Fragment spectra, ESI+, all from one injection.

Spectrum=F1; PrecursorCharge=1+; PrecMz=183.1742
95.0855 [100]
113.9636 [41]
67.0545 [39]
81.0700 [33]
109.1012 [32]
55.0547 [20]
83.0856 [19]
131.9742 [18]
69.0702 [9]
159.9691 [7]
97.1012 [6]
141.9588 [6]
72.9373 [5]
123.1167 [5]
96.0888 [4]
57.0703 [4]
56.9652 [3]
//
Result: Ion formula C12H23O+; adduct and structure open. Estimated probability 1.00. Retention 4.9 min.
Chance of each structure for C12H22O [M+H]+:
- dodec-6-en-2-one, CCCCCC=CCCCC(C)=O (5%)
- other (95%)

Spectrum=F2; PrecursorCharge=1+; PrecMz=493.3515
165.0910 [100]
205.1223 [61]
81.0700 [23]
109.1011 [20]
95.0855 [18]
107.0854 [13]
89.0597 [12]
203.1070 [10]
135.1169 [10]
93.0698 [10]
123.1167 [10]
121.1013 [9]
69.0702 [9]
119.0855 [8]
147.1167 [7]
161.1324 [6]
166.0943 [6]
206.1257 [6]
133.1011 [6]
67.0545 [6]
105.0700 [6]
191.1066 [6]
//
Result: Ion formula C29H49O6+; adduct and structure open. Class: Prenol lipids. Estimated probability 0.98. Retention 4.9 min.

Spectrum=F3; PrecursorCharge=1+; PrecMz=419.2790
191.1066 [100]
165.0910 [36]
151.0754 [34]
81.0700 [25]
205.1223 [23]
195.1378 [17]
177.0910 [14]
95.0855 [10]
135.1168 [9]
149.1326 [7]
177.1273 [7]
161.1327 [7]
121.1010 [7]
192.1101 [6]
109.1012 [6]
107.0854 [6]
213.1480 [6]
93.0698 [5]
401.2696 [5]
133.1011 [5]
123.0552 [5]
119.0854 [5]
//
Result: Fragment formulas: 191.1066 C12H15O2+, 165.0910 C10H13O2+, 151.0754 C9H11O2+, 81.0700 C6H9+. Ion formula C25H39O5+; adduct and structure open. Estimated probability 0.99. Retention 4.9 min.

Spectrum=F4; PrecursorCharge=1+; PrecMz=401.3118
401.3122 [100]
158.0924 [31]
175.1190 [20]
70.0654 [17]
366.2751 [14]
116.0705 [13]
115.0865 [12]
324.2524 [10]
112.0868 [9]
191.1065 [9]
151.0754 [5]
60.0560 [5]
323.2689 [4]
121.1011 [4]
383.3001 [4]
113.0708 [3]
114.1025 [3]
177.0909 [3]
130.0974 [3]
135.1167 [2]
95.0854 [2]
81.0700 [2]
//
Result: Level 3: C20H40N4O4 | [M+H]+ | 3-hydroxytetradecanoyl arginine or isomer | C(CCCCC)CCCCCC(O)CC(=O)NC(CCCNC(=N)N)C(=O)O Chain, branch and double-bond positions are not determined. Retention 4.9 min.

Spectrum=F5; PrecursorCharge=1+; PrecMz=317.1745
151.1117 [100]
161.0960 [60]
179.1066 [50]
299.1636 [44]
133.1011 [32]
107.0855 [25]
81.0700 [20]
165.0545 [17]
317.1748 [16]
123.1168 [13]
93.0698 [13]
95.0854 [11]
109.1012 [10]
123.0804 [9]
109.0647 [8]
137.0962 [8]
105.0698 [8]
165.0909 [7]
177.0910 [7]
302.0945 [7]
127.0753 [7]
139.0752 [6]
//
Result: Ion formula C19H25O4+; adduct and structure open. Estimated probability 1.00. Retention 4.6 min.

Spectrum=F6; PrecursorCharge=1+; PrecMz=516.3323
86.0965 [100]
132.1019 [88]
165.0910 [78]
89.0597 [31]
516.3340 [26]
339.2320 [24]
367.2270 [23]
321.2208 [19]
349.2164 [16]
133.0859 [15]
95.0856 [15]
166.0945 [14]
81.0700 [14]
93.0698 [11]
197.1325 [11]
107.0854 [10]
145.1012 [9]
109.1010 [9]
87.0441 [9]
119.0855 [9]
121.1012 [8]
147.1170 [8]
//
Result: Main product ions: 165.0910 C10H13O2+, 132.1019 C6H14NO2+, 86.0965 C5H12N+. Ion formula C30H46NO6+; adduct and structure open. Estimated probability 0.96. Retention 4.8 min.

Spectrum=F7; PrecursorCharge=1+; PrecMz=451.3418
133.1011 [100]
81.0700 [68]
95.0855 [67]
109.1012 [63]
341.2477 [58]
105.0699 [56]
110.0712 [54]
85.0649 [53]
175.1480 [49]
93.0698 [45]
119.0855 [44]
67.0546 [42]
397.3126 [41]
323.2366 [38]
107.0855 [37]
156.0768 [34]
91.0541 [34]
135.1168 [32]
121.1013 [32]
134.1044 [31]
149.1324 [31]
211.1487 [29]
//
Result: Ion formula C27H47O5+; adduct and structure open. Estimated probability 0.90. Retention 4.7 min.

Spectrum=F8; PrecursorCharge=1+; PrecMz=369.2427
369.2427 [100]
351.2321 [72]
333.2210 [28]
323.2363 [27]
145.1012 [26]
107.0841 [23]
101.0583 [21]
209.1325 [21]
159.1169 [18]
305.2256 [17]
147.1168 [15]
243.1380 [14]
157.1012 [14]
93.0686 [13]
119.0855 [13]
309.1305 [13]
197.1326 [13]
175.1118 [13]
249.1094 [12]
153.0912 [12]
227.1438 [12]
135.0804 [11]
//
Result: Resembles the [M+H-2H2O]+ spectrum of 3-alpha-7-beta-12-keto (CC(CCC(=O)O)C1CCC2C3C(O)CC4CC(O)CCC4(C)C3CC(=O)C12C, m/z 371.2581); the precursor differs by -H2. Ion formula C24H33O3+. The formula is firmer than the structure. Retention 4.2 min.

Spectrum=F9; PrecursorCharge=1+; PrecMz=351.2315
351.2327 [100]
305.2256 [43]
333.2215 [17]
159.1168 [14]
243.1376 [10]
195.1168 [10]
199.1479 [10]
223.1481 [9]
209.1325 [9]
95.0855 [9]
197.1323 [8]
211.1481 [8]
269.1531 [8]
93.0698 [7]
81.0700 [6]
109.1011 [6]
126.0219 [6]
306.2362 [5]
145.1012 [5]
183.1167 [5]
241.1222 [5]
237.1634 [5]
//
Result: Ion formula C24H31O2+; adduct and structure open. Class: Steroids and steroid derivatives. Estimated probability 1.00. Retention 4.4 min.

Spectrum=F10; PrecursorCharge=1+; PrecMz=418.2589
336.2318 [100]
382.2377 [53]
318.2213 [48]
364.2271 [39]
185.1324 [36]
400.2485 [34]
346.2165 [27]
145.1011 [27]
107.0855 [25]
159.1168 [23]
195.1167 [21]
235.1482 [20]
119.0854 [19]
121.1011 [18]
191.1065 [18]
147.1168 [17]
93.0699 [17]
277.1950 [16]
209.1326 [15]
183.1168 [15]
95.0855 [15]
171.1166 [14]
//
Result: C24H36NO5+; most likely C24H35NO5 as [M+H]+. No structure assigned. Estimated probability 0.94. Retention 4.3 min.

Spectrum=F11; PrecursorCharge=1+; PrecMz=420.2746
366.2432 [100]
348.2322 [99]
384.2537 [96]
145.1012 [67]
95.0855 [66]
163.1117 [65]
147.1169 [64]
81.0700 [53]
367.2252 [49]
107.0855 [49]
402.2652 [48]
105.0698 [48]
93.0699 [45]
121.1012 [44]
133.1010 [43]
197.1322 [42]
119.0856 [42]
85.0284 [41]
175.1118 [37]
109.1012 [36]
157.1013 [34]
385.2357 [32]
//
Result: C24H38NO5+; most likely C24H37NO5 as [M+H]+. No structure assigned. Estimated probability 0.84. Retention 4.5 min.

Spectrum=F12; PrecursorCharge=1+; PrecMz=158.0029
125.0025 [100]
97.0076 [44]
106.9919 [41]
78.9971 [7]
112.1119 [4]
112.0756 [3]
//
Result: No annotation. Retention 4.3 min.

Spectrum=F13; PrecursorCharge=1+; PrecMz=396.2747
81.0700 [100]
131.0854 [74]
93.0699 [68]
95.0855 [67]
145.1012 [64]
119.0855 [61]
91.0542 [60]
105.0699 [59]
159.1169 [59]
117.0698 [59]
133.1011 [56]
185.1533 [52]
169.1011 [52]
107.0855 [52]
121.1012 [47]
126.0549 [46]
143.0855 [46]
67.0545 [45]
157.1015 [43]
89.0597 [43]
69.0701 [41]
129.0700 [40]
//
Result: Ion formula C22H38NO5+; adduct and structure open. Estimated probability 1.00. Retention 4.8 min.

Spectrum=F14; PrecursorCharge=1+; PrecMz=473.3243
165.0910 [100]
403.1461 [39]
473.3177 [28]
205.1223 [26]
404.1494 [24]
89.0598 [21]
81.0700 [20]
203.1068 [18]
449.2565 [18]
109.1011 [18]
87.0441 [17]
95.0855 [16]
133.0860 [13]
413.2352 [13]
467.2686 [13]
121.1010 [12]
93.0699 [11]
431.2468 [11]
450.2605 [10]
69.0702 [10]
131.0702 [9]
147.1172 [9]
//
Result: C29H45O5+; most likely C29H44O5 as [M+H]+. No structure assigned. Estimated probability 0.91. Retention 5.1 min.

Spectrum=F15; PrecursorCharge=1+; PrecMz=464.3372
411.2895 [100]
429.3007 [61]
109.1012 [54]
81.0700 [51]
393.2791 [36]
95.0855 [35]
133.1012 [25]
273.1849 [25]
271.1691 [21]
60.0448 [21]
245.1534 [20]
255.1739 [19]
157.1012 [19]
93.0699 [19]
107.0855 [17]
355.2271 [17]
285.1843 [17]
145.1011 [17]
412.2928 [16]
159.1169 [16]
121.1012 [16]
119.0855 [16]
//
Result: Assigned ions: 429.3007 C27H41O4+, 411.2895 C27H39O3+, 393.2791 C27H37O2+, 109.1012 C8H13+, 95.0855 C7H11+, 81.0700 C6H9+. Ion formula C27H46NO5+; adduct and structure open. Estimated probability 0.92. Retention 4.5 min.

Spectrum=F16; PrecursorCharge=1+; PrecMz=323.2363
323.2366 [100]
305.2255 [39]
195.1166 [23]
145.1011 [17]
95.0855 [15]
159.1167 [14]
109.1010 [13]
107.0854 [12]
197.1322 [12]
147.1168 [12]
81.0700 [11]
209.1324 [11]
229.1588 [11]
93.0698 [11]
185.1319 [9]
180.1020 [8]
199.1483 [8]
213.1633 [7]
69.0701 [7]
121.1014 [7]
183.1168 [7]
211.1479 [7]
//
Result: The ion is best explained as C23H31O+. Retention 4.4 min.

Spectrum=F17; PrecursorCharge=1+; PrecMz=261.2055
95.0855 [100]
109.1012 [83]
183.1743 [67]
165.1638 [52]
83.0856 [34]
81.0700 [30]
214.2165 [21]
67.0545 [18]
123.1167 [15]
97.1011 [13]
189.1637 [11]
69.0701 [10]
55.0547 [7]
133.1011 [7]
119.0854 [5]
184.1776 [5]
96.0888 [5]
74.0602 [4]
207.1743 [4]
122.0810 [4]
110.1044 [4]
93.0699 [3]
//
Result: Assigned ions: 183.1743 C12H23O+, 165.1638 C12H21+, 109.1012 C8H13+, 95.0855 C7H11+, 83.0856 C6H11+, 81.0700 C6H9+. C14H29O4+; most likely C14H28O4 as [M+H]+. No structure assigned. Estimated probability 0.97. Retention 4.9 min.
Chance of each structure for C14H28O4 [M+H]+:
- 3,11-dihydroxy-6,8-dimethyldodecanoic acid, CC(O)CCC(C)CC(C)CCC(O)CC(=O)O (17%)
- 3,14-dihydroxymyristic acid, O=C(O)CC(O)CCCCCCCCCCCO (7%)
- CCCCCCCCCC(O)CC(O)CC(=O)O (in silico) (6%)
- Ipurolic acid, CCCC(O)CCCCCCCC(O)CC(=O)O (4%)
- 3,5-dihydroxy-6,8,8-trimethylundecanoic acid, CCCC(C)(C)CC(C)C(O)CC(O)CC(=O)O (3%)
- other (63%)

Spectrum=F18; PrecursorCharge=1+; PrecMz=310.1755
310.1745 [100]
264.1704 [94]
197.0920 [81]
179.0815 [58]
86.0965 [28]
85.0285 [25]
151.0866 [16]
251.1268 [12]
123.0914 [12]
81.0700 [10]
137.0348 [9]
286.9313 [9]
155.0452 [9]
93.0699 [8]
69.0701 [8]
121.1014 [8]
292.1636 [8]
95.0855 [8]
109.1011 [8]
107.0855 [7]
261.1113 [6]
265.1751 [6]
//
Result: C15H24N3O4+; most likely C15H23N3O4 as [M+H]+. No structure assigned. Class: Carboxylic acids and derivatives. Estimated probability 0.72. Retention 4.3 min.

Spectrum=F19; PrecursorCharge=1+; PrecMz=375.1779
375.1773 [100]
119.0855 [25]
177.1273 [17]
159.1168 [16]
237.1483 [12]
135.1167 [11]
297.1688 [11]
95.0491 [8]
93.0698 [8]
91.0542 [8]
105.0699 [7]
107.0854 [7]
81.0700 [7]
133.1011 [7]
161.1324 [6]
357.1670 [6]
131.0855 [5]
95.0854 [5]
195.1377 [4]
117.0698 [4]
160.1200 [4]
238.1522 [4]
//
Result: C19H28NaO6+; most likely C19H28O6 as [M+Na]+. No structure assigned. Estimated probability 0.96. Retention 4.6 min.

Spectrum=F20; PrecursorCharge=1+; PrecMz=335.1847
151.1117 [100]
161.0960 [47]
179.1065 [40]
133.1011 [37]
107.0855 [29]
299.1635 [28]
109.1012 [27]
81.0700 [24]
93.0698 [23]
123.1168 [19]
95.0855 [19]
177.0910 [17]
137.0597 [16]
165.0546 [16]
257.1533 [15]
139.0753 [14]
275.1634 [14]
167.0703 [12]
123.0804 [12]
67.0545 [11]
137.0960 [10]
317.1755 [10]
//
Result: Peaks explained: 179.1065 C11H15O2+, 161.0960 C11H13O+, 151.1117 C10H15O+, 107.0855 C8H11+. Ion formula C19H27O5+; adduct and structure open. Estimated probability 0.99. Retention 4.6 min.

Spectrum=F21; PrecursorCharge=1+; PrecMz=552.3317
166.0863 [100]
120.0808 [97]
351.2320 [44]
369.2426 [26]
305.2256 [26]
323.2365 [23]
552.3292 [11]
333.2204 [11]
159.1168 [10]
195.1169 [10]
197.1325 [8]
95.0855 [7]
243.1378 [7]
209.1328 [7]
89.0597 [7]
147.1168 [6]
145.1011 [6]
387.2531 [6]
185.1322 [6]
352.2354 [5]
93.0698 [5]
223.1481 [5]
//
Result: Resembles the [M+H-2H2O]+ spectrum of Phe-gMCA (CC(CCC(=O)NC(Cc1ccccc1)C(=O)O)C1CCC2C3C(O)C(O)C4CC(O)CCC4(C)C3CCC12C, m/z 520.3421); the precursor differs by +O2. Ion formula C33H46NO6+. The link is tentative. Retention 4.8 min.

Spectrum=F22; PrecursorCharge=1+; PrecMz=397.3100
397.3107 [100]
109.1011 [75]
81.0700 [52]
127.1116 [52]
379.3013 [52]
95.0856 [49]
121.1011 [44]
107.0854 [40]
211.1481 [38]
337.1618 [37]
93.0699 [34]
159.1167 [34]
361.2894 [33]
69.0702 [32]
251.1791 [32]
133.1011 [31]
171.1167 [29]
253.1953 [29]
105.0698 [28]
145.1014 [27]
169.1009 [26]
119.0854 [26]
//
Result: Assigned ions: 127.1116 C8H15O+, 121.1011 C9H13+, 109.1011 C8H13+, 107.0854 C8H11+, 95.0856 C7H11+, 81.0700 C6H9+. Ion formula C27H41O2+; adduct and structure open. Estimated probability 1.00. Retention 4.7 min.

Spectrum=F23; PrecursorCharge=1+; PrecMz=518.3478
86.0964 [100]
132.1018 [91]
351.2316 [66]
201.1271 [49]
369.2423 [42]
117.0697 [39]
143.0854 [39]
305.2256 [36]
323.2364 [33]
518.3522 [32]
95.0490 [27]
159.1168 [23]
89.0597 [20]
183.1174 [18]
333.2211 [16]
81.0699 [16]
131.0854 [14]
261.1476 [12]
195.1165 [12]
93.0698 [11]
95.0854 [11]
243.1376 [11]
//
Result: Main product ions: 201.1271 C14H17O+, 132.1018 C6H14NO2+, 86.0964 C5H12N+. C30H48NO6+; most likely C30H47NO6 as [M+H]+. No structure assigned. Class: Steroids and steroid derivatives. Estimated probability 0.93. Retention 4.7 min.
Chance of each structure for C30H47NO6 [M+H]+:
- CC(C)CC(NC(=O)CCC(C)C1CCC2C3C(=O)CC4CC(O)CCC4(C)C3CC(=O)C12C)C(=O)O (in silico) (12%)
- CCC(C)C(NC(=O)CCC(C)C1CCC2C3C(=O)CC4CC(O)CCC4(C)C3CC(=O)C12C)C(=O)O (in silico) (8%)
- other (80%)

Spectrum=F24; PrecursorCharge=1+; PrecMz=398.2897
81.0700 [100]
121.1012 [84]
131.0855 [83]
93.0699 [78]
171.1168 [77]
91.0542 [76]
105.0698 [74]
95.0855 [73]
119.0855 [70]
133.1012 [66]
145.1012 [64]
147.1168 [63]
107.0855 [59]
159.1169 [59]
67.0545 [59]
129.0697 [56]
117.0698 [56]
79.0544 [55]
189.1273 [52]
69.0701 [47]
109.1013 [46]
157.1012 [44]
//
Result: Fragment formulas: 121.1012 C9H13+, 81.0700 C6H9+. C22H40NO5+; most likely C22H36O5 as [M+NH4]+. No structure assigned. Estimated probability 0.96. Retention 4.9 min.

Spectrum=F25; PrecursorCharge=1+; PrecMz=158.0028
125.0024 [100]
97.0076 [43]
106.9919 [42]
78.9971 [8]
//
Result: Unassigned. Retention 5.0 min.

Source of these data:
Source: Homo sapiens
Mass spectrometer: Q Exactive
Study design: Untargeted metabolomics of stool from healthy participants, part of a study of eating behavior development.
Material: stool
Clinical group: healthy
Extract: ethanol-water (9:1)
Method: C18 RP-UHPLC, Q Exactive, positive mode
Project: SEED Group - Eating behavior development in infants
Keywords: Metabolomics
